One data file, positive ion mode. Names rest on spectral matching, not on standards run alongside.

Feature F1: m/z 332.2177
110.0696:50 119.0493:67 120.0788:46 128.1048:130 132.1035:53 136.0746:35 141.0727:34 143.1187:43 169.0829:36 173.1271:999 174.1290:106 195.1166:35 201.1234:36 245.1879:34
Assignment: Main product ions: 173.1271 C8H17N2O2+, 128.1048 C7H14NO+, 119.0493 C8H7O+, 110.0696 C5H8N3+. Likely formula C15H29N3O5 ([M+H]+, ion C15H30N3O5+). Confidence 0.93. RT = 204 s

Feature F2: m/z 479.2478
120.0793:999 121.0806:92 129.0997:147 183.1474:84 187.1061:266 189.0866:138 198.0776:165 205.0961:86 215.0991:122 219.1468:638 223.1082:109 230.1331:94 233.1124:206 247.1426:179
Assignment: Fragment formulas: 219.1468 C13H19N2O+, 187.1061 C8H15N2O3+, 120.0793 C8H10N+. Likely formula C23H34N4O7 ([M+H]+, ion C23H35N4O7+). Confidence 0.90. RT = 214 s.
Ranked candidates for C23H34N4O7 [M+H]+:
CC(C)C(NC(=O)C(CC(=O)O)NC(=O)C(NC(=O)C(N)Cc1ccccc1)C(C)C)C(=O)O (in silico), p=21%
not listed, p=79%

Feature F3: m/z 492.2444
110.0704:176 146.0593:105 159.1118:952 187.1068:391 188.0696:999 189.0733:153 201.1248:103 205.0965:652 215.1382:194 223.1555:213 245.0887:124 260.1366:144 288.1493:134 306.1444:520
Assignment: Likely formula C23H33N5O7 ([M+H]+, ion C23H34N5O7+). Confidence 0.96. RT = 218 s.
Ranked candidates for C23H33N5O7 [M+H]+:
CC(C)C(NC(=O)C(N)CO)C(=O)NC(C(=O)NC(Cc1c[nH]c2ccccc12)C(=O)O)C(C)O (in silico), p=21%
not listed, p=79%

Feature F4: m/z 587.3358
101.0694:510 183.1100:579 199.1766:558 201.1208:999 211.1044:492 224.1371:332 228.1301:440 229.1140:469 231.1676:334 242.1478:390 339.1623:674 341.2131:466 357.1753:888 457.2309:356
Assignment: Likely formula C26H46N6O9 ([M+H]+, ion C26H47N6O9+). Confidence 0.94. RT = 223 s

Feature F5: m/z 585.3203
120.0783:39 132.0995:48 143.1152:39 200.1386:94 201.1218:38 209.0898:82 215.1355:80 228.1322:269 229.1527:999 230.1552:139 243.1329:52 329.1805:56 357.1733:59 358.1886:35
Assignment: Fragments: 229.1527 C11H21N2O3+, 228.1322 C10H18N3O3+, 200.1386 C9H18N3O2+. Likely formula C26H44N6O9 ([M+H]+, ion C26H45N6O9+). Confidence 0.94. RT = 229 s

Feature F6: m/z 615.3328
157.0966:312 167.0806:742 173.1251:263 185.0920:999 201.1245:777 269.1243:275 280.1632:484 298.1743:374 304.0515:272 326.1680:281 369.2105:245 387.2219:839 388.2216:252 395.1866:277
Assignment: Peaks explained: 298.1743 C14H24N3O4+, 185.0920 C8H13N2O3+, 167.0806 C8H11N2O2+. Likely formula C27H46N6O10 ([M+H]+, ion C27H47N6O10+). Confidence 0.91. RT = 241 s

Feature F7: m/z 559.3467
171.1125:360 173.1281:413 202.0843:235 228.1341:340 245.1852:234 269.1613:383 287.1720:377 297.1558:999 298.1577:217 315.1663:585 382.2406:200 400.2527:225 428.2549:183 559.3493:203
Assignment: Likely formula C25H46N6O8 ([M+H]+, ion C25H47N6O8+). Confidence 0.93. RT = 246 s

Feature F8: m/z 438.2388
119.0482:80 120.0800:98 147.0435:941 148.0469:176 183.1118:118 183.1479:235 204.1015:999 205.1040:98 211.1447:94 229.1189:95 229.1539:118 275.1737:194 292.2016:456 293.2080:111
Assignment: Diagnostic: 147.0435 coumaroyl acylium. Tentative: Dicoumaroyl Spermidine (C25H31N3O4, [M+H]+), O=C(C=Cc1ccc(O)cc1)NCCCCNCCCNC(=O)C=Cc1ccc(O)cc1, or a close isomer. RT = 246 s

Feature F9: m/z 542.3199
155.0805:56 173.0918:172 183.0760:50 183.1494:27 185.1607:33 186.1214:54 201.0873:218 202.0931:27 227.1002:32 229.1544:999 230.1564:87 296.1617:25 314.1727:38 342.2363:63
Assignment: Peaks explained: 229.1544 C11H21N2O3+, 201.0873 C8H13N2O4+, 173.0918 C7H13N2O3+. Likely formula C25H43N5O8 ([M+H]+, ion C25H44N5O8+). Likely class: Polypeptides. Confidence 0.95. RT = 247 s

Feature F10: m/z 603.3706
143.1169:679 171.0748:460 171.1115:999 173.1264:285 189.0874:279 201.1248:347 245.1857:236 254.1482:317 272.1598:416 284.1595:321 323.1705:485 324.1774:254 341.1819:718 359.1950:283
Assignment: Main product ions: 284.1595 C13H22N3O4+, 272.1598 C12H22N3O4+, 254.1482 C12H20N3O3+, 171.1115 C8H15N2O2+, 171.0748 C7H11N2O3+, 143.1169 C7H15N2O+. Likely formula C27H50N6O9 ([M+H]+, ion C27H51N6O9+). Confidence 0.96. RT = 250 s

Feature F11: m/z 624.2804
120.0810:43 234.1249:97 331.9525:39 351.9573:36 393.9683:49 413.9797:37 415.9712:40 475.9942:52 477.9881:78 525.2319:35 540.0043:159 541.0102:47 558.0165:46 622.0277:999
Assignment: No annotation. RT = 255 s

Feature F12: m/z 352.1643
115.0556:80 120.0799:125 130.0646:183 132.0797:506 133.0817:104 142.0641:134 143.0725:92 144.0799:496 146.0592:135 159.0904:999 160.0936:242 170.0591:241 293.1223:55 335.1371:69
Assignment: Level 3: C20H21N3O3 | [M+H]+ | Trp-Phe or isomer | NC(Cc1c[nH]c2ccccc12)C(=O)NC(Cc1ccccc1)C(=O)O. RT = 255 s

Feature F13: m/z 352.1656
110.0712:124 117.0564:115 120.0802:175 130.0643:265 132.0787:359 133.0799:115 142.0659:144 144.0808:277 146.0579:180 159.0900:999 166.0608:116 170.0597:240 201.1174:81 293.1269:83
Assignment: C20H21N3O3, [M+H]+: Trp-Phe or an isomer (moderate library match). NC(Cc1c[nH]c2ccccc12)C(=O)NC(Cc1ccccc1)C(=O)O. RT = 257 s

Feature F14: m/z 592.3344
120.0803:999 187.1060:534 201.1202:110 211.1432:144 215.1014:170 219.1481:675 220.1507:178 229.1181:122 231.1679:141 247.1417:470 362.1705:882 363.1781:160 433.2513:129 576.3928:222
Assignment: Likely formula C29H45N5O8 ([M+H]+, ion C29H46N5O8+). Confidence 0.91. RT = 271 s.
Ranked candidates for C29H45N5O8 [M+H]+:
CCC(C)C(NC(=O)C(NC(=O)C(Cc1ccccc1)NC(=O)C(NC(=O)C(N)CC(=O)O)C(C)C)C(C)C)C(=O)O (in silico), p=5%
CC(C)CC(NC(=O)C(NC(=O)C(Cc1ccccc1)NC(=O)C(NC(=O)C(N)CC(=O)O)C(C)C)C(C)C)C(=O)O (in silico), p=5%
not listed, p=90%

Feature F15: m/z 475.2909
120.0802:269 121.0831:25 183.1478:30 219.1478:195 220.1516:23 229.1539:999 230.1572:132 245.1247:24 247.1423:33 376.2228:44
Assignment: Fragment formulas: 229.1539 C11H21N2O3+, 120.0802 C8H10N+. Likely formula C25H38N4O5 ([M+H]+, ion C25H39N4O5+). Confidence 0.99. RT = 273 s.
Ranked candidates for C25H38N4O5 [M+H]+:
CCC(C)C(NC(=O)C1CCCN1C(=O)C(Cc1ccccc1)NC(=O)C(N)C(C)C)C(=O)O (in silico), p=12%
CC(C)CC(NC(=O)C1CCCN1C(=O)C(Cc1ccccc1)NC(=O)C(N)C(C)C)C(=O)O (in silico), p=5%
not listed, p=83%

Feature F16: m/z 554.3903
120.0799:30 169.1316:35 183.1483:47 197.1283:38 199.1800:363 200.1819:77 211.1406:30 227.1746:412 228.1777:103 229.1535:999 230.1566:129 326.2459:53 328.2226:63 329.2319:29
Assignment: Likely formula C28H51N5O6 ([M+H]+, ion C28H52N5O6+). Confidence 0.95. RT = 289 s

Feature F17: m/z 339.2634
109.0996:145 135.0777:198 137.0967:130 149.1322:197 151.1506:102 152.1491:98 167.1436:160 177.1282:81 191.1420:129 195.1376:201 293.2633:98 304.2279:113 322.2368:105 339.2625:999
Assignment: Best ion formula, uncertain: C19H35N2O3+. Confidence 0.58. RT = 289 s

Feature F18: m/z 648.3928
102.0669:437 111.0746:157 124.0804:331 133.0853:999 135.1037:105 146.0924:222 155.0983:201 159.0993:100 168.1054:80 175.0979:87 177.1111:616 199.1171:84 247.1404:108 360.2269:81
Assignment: Unknown. RT = 319 s

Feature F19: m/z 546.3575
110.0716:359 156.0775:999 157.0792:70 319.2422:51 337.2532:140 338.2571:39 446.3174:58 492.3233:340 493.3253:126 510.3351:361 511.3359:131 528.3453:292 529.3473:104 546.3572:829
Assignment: [M+H]+ of His-CA (C30H47N3O6); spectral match. C(=O)(O)C(Cc1c[nH]cn1)NC(=O)CCC(C)C1CCC2C3C(O)CC4CC(O)CCC4(C)C3CC(O)C12C. RT = 336 s

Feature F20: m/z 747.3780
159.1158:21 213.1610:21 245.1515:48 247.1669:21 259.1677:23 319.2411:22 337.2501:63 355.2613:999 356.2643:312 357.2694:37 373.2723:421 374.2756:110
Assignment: The ion is C36H59O16+. Confidence 1.00. RT = 359 s

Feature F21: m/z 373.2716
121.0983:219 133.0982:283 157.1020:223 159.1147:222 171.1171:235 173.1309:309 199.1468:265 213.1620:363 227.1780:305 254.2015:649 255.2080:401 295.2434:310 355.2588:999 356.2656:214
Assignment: Level 4: C24H37O3+. Possibly an in-source product of F20. RT = 359 s

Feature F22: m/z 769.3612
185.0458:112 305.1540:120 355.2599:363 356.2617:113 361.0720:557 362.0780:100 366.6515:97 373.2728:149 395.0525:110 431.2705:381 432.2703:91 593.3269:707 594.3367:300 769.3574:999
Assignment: Likely formula C36H58O16 ([M+Na]+, ion C36H58NaO16+). Confidence 0.90. RT = 360 s.
Ranked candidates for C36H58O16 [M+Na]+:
CC(CCC(=O)OC1OC(CO)C(O)C(O)C1OC1OC(C(=O)O)C(O)C(O)C1O)C1CCC2C3C(O)CC4CC(O)CCC4(C)C3CC(O)C12C (in silico), p=5%
CC(CCC(=O)O)C1CCC2C3C(O)CC4CC(OC5OC(CO)C(O)C(O)C5OC5OC(C(=O)O)C(O)C(O)C5O)CCC4(C)C3CC(O)C12C (in silico), p=4%
CC(CCC(=O)O)C1CCC2C3C(O)CC4CC(OC5OC(CO)C(O)C(OC6OC(C(=O)O)C(O)C(O)C6O)C5O)CCC4(C)C3CC(O)C12C (in silico), p=3%
CC(CCC(=O)O)C1CCC2C3C(O)CC4CC(OC5OC(CO)C(OC6OC(C(=O)O)C(O)C(O)C6O)C(O)C5O)CCC4(C)C3CC(O)C12C (in silico), p=3%
not listed, p=85%

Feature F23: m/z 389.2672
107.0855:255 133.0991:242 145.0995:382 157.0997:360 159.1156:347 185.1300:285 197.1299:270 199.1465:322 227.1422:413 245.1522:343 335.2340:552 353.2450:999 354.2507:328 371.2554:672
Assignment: Assigned ions: 371.2554 C24H35O3+, 353.2450 C24H33O2+, 335.2340 C24H31O+, 227.1422 C16H19O+, 157.0997 C12H13+, 145.0995 C11H13+. The ion is C24H37O4+. Likely class: Steroids and steroid derivatives. Confidence 1.00. RT = 368 s

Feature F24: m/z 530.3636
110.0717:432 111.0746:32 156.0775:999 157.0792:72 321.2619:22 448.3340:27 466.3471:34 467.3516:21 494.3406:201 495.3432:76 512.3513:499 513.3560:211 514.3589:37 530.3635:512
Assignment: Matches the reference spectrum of His-HDCA. Formula C30H47N3O5, ion [M+H]+, structure CC(CCC(=O)NC(Cc1c[nH]cn1)C(=O)O)C1CCC2C3CC(O)C4CC(O)CCC4(C)C3CCC12C. Alternative with the same formula: His-CDCA (CC(CCC(=O)NC(Cc1c[nH]cn1)C(=O)O)C1CCC2C3C(O)CC4CC(O)CCC4(C)C3CCC12C). RT = 373 s

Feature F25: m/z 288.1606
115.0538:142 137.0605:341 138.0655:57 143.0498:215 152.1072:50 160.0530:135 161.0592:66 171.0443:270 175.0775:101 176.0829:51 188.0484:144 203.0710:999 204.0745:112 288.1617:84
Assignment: The ion is C17H22NO3+. Confidence 1.00. RT = 382 s

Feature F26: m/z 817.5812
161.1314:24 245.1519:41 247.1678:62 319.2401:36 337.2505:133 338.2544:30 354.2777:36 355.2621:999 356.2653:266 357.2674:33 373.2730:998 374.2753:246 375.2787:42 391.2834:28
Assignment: The ion is C48H81O10+. Likely class: Steroids and steroid derivatives. Confidence 1.00. RT = 386 s.
Ranked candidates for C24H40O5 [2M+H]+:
cholic acid, CC(CCC(=O)O)C1CCC2C3C(O)CC4CC(O)CCC4(C)C3CC(O)C12C, p=30%
not listed, p=70%

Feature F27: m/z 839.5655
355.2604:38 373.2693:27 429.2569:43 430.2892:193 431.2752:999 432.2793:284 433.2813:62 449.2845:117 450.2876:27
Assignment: The ion is C48H80NaO10+. Confidence 1.00. RT = 387 s

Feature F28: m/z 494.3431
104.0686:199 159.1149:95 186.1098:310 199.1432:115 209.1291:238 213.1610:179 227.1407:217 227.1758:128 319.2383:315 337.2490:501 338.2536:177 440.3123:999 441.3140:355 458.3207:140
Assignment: Likely formula C28H47NO6 ([M+H]+, ion C28H48NO6+). Confidence 0.94. RT = 392 s.
Ranked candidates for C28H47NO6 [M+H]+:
CCOC(=O)CNC(=O)CCC(C)C1CCC2C3C(O)CC4CC(O)CCC4(C)C3CC(O)C12C, p=5%
CC(CCC(=O)NCCCC(=O)O)C1CCC2C3C(O)CC4CC(O)CCC4(C)C3CC(O)C12C (in silico), p=5%
not listed, p=90%

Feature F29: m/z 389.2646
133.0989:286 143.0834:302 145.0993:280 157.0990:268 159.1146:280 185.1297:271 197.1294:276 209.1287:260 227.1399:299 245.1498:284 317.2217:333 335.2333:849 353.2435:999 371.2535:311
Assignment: The ion is C24H37O4+. Possibly formed in the source. Confidence 1.00. RT = 394 s

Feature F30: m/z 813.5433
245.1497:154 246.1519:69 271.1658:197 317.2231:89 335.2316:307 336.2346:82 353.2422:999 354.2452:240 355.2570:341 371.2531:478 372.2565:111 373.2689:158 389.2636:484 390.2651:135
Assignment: Assigned ions: 389.2636 C24H37O4+, 373.2689 C24H37O3+, 371.2531 C24H35O3+, 353.2422 C24H33O2+, 317.2231 C24H29+, 271.1658 C18H23O2+. The ion is C48H77O10+. Confidence 1.00. RT = 396 s

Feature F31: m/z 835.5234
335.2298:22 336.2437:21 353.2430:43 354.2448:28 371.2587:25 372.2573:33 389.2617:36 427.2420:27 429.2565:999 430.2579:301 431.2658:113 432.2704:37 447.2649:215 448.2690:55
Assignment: The ion is C48H76NaO10+. Confidence 0.97. RT = 396 s

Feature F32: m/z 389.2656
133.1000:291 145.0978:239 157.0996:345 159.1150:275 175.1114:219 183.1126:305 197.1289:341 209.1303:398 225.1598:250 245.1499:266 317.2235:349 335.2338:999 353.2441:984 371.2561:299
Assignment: The ion is C24H37O4+. Confidence 1.00. RT = 400 s

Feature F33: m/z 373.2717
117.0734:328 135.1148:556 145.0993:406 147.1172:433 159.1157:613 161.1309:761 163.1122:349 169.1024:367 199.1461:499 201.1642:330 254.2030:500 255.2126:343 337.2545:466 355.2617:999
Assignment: Main product ions: 355.2617 C24H35O2+, 161.1309 C12H17+. Best ion formula, uncertain: C24H37O3+. Confidence 0.82. RT = 413 s

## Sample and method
Listed for the study as a whole: Homo sapiens, Rattus norvegicus
Acquired on: maXis
Preparation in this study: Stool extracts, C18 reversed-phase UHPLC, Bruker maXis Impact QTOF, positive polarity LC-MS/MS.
Run details: method: C18 RP-UHPLC, positive mode, Bruker maXis Impact; material: stool
Study: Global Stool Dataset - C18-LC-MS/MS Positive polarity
